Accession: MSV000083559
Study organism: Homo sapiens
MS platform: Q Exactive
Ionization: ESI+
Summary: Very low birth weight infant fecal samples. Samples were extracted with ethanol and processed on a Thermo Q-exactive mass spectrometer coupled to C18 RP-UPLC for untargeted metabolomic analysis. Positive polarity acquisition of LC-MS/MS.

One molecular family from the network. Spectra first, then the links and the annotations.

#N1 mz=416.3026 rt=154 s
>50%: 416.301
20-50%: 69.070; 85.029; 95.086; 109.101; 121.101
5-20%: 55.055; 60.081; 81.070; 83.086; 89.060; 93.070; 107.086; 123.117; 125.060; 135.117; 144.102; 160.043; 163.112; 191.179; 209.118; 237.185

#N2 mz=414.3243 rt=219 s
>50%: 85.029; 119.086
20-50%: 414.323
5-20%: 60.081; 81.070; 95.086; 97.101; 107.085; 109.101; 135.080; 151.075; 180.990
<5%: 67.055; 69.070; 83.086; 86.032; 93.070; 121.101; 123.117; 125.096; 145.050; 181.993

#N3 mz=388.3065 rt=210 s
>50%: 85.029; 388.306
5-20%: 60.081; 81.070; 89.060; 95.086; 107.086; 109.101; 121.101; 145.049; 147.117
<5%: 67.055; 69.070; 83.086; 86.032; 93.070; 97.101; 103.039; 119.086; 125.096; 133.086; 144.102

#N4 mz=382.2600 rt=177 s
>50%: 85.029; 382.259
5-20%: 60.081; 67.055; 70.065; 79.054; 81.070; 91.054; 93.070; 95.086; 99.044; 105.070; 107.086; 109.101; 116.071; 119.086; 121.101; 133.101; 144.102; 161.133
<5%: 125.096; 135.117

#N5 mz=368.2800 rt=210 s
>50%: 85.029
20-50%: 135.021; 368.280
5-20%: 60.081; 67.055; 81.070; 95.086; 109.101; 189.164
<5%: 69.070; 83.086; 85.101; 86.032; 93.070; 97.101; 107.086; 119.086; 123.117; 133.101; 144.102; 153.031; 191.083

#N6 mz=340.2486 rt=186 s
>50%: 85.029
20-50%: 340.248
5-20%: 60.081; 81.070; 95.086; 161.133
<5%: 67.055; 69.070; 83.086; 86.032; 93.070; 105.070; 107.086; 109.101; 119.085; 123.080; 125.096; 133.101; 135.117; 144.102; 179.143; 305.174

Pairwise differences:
N4 to N3: +6.046, +H6
N5 to N3: +20.026, +H4O
N3 to N2: +26.018, +C2H2
N3 to N1: +27.996, +CO
N6 to N4: +42.011, +C2H2O

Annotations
N3: Fragments: 145.049 C6H9O4+, 109.101 C8H13+, 95.086 C7H11+, 85.029 C4H5O2+, 81.070 C6H9+, 60.081 C3H10N+. Level 3: CAR 14:0;O | C21H41NO5 | [M+H]+. Only the carbons, unsaturation and extra oxygens of the chain are known.
N4: Main product ions: 161.133 C12H17+, 85.029 C4H5O2+, 60.081 C3H10N+. Level 3: CAR 14:3;O | C21H35NO5 | [M+H]+. The places of the oxygens and of any double bond are not determined.
N5: The ion is C21H38NO4+. Class: Fatty Acyls.
N2: The ion is C23H44NO5+.
N1: Assigned ions: 109.101 C8H13+, 85.029 C4H5O2+. acylcarnitine; CAR 15:1;O2; C22H41NO6; [M+H]+.
N6: Peaks explained: 85.029 C4H5O2+, 60.081 C3H10N+. CAR 12:2, C19H33NO4, [M+H]+; acylcarnitine by its class-specific fragments.
